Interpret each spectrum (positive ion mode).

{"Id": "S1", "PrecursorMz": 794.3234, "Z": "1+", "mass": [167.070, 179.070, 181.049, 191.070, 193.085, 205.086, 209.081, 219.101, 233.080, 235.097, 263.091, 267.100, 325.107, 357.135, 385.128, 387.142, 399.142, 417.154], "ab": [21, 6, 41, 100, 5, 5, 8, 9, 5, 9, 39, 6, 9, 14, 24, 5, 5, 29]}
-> Likely formula C38H48O17 ([M+NH4]+, ion C38H52NO17+). Likely class: Lignan glycosides. (p = 0.93). Eluted at 5.2 min.

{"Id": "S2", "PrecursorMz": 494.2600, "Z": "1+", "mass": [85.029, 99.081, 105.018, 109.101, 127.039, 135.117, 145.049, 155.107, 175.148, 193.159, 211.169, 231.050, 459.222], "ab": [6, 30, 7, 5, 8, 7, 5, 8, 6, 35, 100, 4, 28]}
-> Fragments: 459.222 C22H35O10+, 211.169 C13H23O2+, 193.159 C13H21O+, 99.081 C6H11O+. Likely formula C22H36O11 ([M+NH4]+, ion C22H40NO11+). (p = 0.92). Eluted at 5.2 min.

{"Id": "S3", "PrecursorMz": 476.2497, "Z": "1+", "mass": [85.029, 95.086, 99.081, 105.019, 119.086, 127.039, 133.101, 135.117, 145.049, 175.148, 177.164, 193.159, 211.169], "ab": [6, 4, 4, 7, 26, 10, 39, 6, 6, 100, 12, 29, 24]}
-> Assigned ions: 175.148 C13H19+, 133.101 C10H13+. Likely formula C22H34O10 ([M+NH4]+, ion C22H38NO10+). (p = 0.93). Eluted at 5.2 min.
Ranked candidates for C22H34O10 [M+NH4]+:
  CC1=CC(=O)CC(C)(C)C1CCC(C)OC1OC(COC(=O)CC(=O)O)C(O)C(O)C1O (0.38)
  CC(=O)CCC1=C(C)CC(OC2OC(COC(=O)CC(=O)O)C(O)C(O)C2O)CC1(C)C (in silico) (0.04)
  not listed (0.58)

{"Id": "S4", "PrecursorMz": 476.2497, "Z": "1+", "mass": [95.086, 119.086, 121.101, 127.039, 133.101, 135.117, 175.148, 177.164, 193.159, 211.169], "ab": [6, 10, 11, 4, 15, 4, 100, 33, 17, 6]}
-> Fragments: 193.159 C13H21O+, 177.164 C13H21+, 175.148 C13H19+, 133.101 C10H13+. Likely formula C22H34O10 ([M+NH4]+, ion C22H38NO10+). (p = 0.92). Eluted at 5.3 min.
Ranked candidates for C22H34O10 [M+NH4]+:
  CC1=CC(=O)CC(C)(C)C1CCC(C)OC1OC(COC(=O)CC(=O)O)C(O)C(O)C1O (0.26)
  not listed (0.74)

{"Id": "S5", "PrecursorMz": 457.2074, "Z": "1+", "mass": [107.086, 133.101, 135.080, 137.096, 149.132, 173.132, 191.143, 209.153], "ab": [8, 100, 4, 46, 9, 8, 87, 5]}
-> Main product ions: 191.143 C13H19O+, 149.132 C11H17+, 137.096 C9H13O+, 133.101 C10H13+. Composition C22H33O10+; not identified further. Likely class: Fatty Acyls. (p = 1.00). Eluted at 5.2 min.

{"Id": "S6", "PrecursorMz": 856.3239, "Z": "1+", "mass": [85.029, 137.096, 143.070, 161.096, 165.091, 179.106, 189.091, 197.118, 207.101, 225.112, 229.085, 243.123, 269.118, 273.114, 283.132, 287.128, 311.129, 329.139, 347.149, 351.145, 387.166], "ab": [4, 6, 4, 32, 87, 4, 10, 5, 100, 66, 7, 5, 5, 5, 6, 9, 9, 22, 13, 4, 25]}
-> Not annotated. Eluted at 5.2 min.

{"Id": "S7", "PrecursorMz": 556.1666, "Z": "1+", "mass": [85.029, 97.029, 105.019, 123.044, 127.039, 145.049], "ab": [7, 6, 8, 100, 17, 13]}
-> Assigned ions: 145.049 C6H9O4+, 123.044 C7H7O2+, 105.019 C3H5O4+, 85.029 C4H5O2+. Likely formula C24H26O14 ([M+NH4]+, ion C24H30NO14+). (p = 0.99). Eluted at 5.2 min.

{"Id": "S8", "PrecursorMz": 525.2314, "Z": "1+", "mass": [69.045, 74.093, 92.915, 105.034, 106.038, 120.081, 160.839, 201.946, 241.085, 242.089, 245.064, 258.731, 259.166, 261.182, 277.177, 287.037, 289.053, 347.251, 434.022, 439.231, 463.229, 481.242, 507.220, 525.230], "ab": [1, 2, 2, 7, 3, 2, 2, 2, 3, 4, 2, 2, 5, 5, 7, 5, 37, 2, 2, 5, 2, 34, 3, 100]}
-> Assigned ions: 481.242 C23H38NaO9+, 289.053 C9H14NaO9+, 287.037 C9H12NaO9+, 277.177 C15H26NaO3+, 259.166 C15H24NaO2+, 105.034 C7H5O+. Likely formula C24H38O11 ([M+Na]+, ion C24H38NaO11+). (p = 0.90). Eluted at 5.3 min.

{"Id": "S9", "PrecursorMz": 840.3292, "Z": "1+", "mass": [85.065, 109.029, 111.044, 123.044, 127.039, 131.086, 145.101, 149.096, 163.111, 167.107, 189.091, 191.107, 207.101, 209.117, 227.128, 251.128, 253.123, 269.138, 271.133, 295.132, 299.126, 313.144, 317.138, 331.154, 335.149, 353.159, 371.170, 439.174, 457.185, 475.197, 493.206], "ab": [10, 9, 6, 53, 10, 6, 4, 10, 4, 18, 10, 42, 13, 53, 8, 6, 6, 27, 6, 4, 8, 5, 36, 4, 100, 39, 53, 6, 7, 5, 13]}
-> Fragments: 371.170 C18H27O8+, 353.159 C18H25O7+, 335.149 C18H23O6+, 209.117 C12H17O3+, 191.107 C12H15O2+, 123.044 C7H7O2+. Likely formula C39H50O19 ([M+NH4]+, ion C39H54NO19+). (p = 0.95). Eluted at 5.2 min.

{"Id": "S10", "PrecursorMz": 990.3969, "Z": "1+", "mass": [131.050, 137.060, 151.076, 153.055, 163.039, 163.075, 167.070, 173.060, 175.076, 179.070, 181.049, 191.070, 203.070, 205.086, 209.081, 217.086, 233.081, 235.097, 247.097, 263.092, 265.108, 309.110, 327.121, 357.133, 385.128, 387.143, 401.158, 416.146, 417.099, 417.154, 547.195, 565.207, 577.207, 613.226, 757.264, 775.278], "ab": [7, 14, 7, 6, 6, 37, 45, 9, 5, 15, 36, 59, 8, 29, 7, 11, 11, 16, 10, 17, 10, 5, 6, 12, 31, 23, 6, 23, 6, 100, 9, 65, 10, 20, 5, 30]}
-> Main product ions: 565.207 C31H33O10+, 417.154 C22H25O8+, 191.070 C11H11O3+, 181.049 C9H9O4+, 167.070 C9H11O3+, 163.075 C10H11O2+. Likely formula C48H60O21 ([M+NH4]+, ion C48H64NO21+). Likely class: Lignan glycosides. (p = 0.94). Eluted at 5.2 min.

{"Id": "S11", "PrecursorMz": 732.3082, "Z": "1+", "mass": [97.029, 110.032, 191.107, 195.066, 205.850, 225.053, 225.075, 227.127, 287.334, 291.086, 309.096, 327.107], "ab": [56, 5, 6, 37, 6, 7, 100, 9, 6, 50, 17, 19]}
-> No annotation. Eluted at 5.3 min.

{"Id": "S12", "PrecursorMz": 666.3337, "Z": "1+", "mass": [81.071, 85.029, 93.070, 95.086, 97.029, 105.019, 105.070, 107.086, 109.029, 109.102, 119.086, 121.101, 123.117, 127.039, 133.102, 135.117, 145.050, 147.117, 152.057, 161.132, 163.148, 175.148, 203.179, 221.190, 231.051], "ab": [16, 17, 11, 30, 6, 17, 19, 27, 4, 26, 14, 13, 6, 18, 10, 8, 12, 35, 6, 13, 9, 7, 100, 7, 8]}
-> Fragment formulas: 203.179 C15H23+, 147.117 C11H15+. Likely formula C30H48O15 ([M+NH4]+, ion C30H52NO15+). (p = 0.99). Eluted at 5.2 min.

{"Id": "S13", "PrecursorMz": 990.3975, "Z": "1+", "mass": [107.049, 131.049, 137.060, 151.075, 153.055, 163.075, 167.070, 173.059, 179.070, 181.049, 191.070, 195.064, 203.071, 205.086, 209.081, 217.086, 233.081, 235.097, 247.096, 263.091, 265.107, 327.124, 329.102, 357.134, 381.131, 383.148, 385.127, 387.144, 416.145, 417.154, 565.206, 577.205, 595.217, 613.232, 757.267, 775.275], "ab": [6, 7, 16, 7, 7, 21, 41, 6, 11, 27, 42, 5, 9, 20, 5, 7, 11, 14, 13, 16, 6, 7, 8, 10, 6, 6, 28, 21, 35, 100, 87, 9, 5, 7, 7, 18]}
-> Composition C48H64NO21+; not identified further. Likely class: Lignan glycosides. (p = 0.95). Eluted at 5.3 min.

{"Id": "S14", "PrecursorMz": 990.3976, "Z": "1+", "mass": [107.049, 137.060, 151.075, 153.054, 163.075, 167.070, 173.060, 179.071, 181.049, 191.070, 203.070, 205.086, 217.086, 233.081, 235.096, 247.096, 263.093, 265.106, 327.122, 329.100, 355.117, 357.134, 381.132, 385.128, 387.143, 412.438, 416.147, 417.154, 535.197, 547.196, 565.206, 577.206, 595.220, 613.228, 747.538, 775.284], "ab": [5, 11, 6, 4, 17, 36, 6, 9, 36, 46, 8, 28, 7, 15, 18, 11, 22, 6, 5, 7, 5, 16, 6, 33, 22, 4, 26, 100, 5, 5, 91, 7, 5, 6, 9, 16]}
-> Fragment formulas: 565.206 C31H33O10+, 417.154 C22H25O8+. Likely formula C48H60O21 ([M+NH4]+, ion C48H64NO21+). (p = 0.94). Eluted at 5.3 min.

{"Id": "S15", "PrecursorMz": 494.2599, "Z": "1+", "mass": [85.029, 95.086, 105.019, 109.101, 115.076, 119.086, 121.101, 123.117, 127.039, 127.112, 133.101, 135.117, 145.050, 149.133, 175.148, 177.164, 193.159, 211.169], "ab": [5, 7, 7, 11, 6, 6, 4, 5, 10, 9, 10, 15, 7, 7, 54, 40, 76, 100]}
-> Fragment formulas: 211.169 C13H23O2+, 193.159 C13H21O+. Likely formula C22H36O11 ([M+NH4]+, ion C22H40NO11+). (p = 0.94). Eluted at 5.3 min.

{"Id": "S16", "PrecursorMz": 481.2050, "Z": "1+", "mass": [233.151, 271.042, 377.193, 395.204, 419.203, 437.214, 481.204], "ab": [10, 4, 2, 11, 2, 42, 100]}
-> Peaks explained: 437.214 C21H34NaO8+, 419.203 C21H32NaO7+, 395.204 C19H32NaO7+, 377.193 C19H30NaO6+, 271.042 C9H12NaO8+, 233.151 C13H22NaO2+. Likely formula C22H34O10 ([M+Na]+, ion C22H34NaO10+). (p = 0.97). Eluted at 5.2 min.
Ranked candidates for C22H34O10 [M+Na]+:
  CC1=CC(=O)CC(C)(C)C1CCC(C)OC1OC(COC(=O)CC(=O)O)C(O)C(O)C1O (0.35)
  not listed (0.65)

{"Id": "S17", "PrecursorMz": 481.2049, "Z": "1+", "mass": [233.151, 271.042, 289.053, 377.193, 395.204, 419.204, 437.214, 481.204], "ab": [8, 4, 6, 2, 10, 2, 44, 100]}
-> Main product ions: 437.214 C21H34NaO8+, 395.204 C19H32NaO7+. Likely formula C22H34O10 ([M+Na]+, ion C22H34NaO10+). (p = 0.96). Eluted at 5.2 min.
Ranked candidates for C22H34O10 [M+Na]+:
  CC1=CC(=O)CC(C)(C)C1CCC(C)OC1OC(COC(=O)CC(=O)O)C(O)C(O)C1O (0.35)
  not listed (0.65)

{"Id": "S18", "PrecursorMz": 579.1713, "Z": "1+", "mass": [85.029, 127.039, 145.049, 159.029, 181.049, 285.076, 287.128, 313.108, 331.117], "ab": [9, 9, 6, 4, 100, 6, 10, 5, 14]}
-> Peaks explained: 331.117 C18H19O6+, 287.128 C17H19O4+, 181.049 C9H9O4+, 85.029 C4H5O2+. Likely formula C27H30O14 ([M+H]+, ion C27H31O14+). (p = 0.93). Eluted at 5.3 min.

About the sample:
Source: Origanum
Acquired on: Orbitrap Fusion
Sample metadata: setting: botanical garden, adult live plants; material: leaf
Data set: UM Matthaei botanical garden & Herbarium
